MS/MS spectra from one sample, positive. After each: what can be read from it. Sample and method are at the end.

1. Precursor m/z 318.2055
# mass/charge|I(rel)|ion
286.1794|100|C18H24NO2+ (CH4O lost)
272.0800|25|
287.1829|10|
129.0544|8|C6H9O3+ (C13H19N lost)
290.0905|6|
295.0956|5|
165.0906|5|C10H13O2+ (C9H15NO lost)
111.0439|4|C6H7O2+
254.0691|3|
301.1426|3|
What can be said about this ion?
Ion formula C19H28NO3+; adduct and structure open. tR 5.2 min.

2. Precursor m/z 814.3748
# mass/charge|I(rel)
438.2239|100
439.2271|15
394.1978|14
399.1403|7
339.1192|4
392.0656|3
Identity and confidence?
Unassigned. tR 5.1 min.

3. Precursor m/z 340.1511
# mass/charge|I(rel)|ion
340.1511|100|C18H23NNaO4+ precursor
156.1016|74|C8H14NO2+ (C10H9NaO2 lost)
111.0439|13|C6H7O2+
299.1613|11|
242.9702|9|
154.0859|8|C8H12NO2+ (C10H11NaO2 lost)
147.1166|7|C11H15+ (C7H8NNaO4 lost)
112.0472|7|
279.1853|6|
241.9691|5|
188.0737|5|
289.1140|4|
113.0486|4|
321.1797|4|
148.1198|4|
107.0853|3|C8H11+
95.0853|3|C7H11+
81.0697|3|C6H9+
280.1896|3|
105.0696|3|
180.1015|3|
111.0801|3|
Best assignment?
Ion formula C18H23NNaO4+; adduct and structure open. Another ion of the same compound would help confirm this. tR 5.0 min.

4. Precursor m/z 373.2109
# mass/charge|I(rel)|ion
373.2111|100|C21H29N2O4+ precursor
155.0811|69|C7H11N2O2+
138.0547|33|C7H8NO2+
86.0598|30|C4H8NO+
289.1421|16|C17H21O4+ (C4H8N2 lost)
113.0707|8|C5H9N2O+
288.1587|8|C17H22NO3+ (C4H7NO lost)
356.1847|5|C21H26NO4+ (NH3 lost)
327.1037|4|
156.0846|3|
332.0449|2|
What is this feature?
Ion formula probably C21H29N2O4+. tR 5.1 min.

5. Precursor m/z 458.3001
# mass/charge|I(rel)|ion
440.2899|100|C26H38N3O3+ (H2O lost)
458.3010|78|C26H40N3O4+ precursor
283.1434|19|C17H19N2O2+ (C9H21NO2 lost)
114.0911|15|C6H12NO+
430.3050|14|C25H40N3O3+ (CO lost)
441.2924|13|
423.2517|12|
215.0812|9|C12H11N2O2+
149.1322|8|C11H17+
327.2039|7|
169.1332|7|C9H17N2O+
157.1332|7|C8H17N2O+
441.2596|7|
298.1797|6|C19H24NO2+ (C7H16N2O2 lost)
405.2411|6|
85.0646|5|C5H9O+
254.1857|5|C13H24N3O2+
81.0697|4|C6H9+
113.0596|4|C6H9O2+
84.0807|4|C5H10N+
205.1220|4|C13H17O2+
173.0956|4|C12H13O+
Annotation?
Ion formula C26H40N3O4+; adduct and structure open. tR 4.5 min.

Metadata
Organism: Alternaria
MS platform: Q Exactive
Sample: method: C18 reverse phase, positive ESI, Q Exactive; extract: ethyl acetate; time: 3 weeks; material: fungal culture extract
Dataset: Chemical and Genetic Fungal Diversity
